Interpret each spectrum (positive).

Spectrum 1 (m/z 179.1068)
79.054	23	C6H7+ (C5H8O2 lost)
81.070	35	C6H9+ (C5H6O2 lost)
91.054	61	C7H7+ (C4H8O2 lost)
93.070	94	C7H9+ (C4H6O2 lost)
95.049	49	C6H7O+ (C5H8O lost)
95.086	43	C7H11+ (C4H4O2 lost)
97.040	88
97.991	20
105.070	135	C8H9+ (C3H6O2 lost)
107.086	199	C8H11+ (C3H4O2 lost)
109.065	54	C7H9O+ (C4H6O lost)
109.101	49	C8H13+ (C3H2O2 lost)
119.049	19	C8H7O+ (C3H8O lost)
119.086	117	C9H11+ (C2H4O2 lost)
121.065	69	C8H9O+ (C3H6O lost)
121.101	27
123.044	20	C7H7O2+ (C4H8 lost)
123.080	36
123.117	20	C9H15+ (C2O2 lost)
131.085	14
133.065	64	C9H9O+ (C2H6O lost)
133.101	462
135.080	30	C9H11O+ (C2H4O lost)
135.117	29	C10H15+ (CO2 lost)
136.046	24
136.088	30
137.060	52	C8H9O2+ (C3H6 lost)
137.096	199	C9H13O+ (C2H2O lost)
143.085	25	C11H11+ (2 H2O lost)
146.072	13
151.076	33	C9H11O2+ (C2H4 lost)
151.112	64	C10H15O+ (CO lost)
161.060	67
161.096	280	C11H13O+ (H2O lost)
161.132	12
179.106	999	C11H15O2+ (precursor)
Annotation: Ion formula C11H15O2+; adduct and structure open. (p = 1.00). RT 299 s.

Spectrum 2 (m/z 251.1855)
87.044	55	C4H7O2+ (C8H20O3 lost)
89.060	999	C4H9O2+ (C8H18O3 lost)
93.070	30
99.044	26
105.070	40
107.070	354	C4H11O3+ (C8H16O2 lost)
109.065	44	C7H9O+ (C5H18O4 lost)
110.096	23
119.085	20
123.080	60
131.085	42	C10H11+ (C2H16O5 lost)
133.101	26
135.080	22
145.101	64
147.080	19
147.117	85	C11H15+ (CH12O5 lost)
149.096	23
151.075	20
151.112	19
159.117	18
161.117	57	C8H17O3+ (C4H10O2 lost)
163.112	25
165.091	27
173.096	31
175.075	25
175.112	28
179.128	24
187.112	22
191.106	40
191.143	22
193.085	19
205.122	26
215.143	21
233.117	56
233.154	44
251.183	26	C12H27O5+ (precursor)
Annotation: Likely formula C12H26O5 ([M+H]+, ion C12H27O5+). (p = 0.97). RT 300 s.

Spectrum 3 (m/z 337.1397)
85.065	58	C5H9O+
93.070	43	C7H9+
95.049	58	C6H7O+
95.086	43	C7H11+
99.044	83	C5H7O2+
107.086	64	C8H11+
109.065	82	C7H9O+
119.085	49	C9H11+
121.101	44
123.080	66
125.096	49	C8H13O+
133.101	45
135.080	59	C9H11O+
145.101	53	C11H13+ (C5H8N2O6 lost)
149.096	50	C10H13O+ (C6H8N2O5 lost)
157.101	49	C12H13+ (C4H8N2O6 lost)
159.117	56	C12H15+ (C4H6N2O6 lost)
161.096	47	C11H13O+ (C5H8N2O5 lost)
173.096	47	C12H13O+ (C4H8N2O5 lost)
217.097	69	C12H13N2O2+ (C4H8O4 lost)
227.082	62	C13H11N2O2+ (C3H10O4 lost)
241.099	135
242.081	49	C14H12NO3+ (C2H9NO3 lost)
245.092	999	C13H13N2O3+ (C3H8O3 lost)
245.116	60
259.109	168
273.113	58
273.149	66
277.117	94
287.103	225	C15H15N2O4+ (CH6O2 lost)
291.124	54
301.108	43
301.144	72
305.113	226	C15H17N2O5+ (CH4O lost)
319.118	71
319.155	106
Annotation: Ion formula C16H21N2O6+; adduct and structure open. (p = 0.94). RT 299 s.

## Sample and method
Source given for the study: environmental samples
Acquired on: Q Exactive
Preparation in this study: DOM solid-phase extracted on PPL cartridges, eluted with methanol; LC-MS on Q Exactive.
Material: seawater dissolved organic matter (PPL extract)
Setting: water depth 2 m
Extract: PPL solid-phase extraction, methanol
Dataset: DOM - Patagonia Fjord
Tags: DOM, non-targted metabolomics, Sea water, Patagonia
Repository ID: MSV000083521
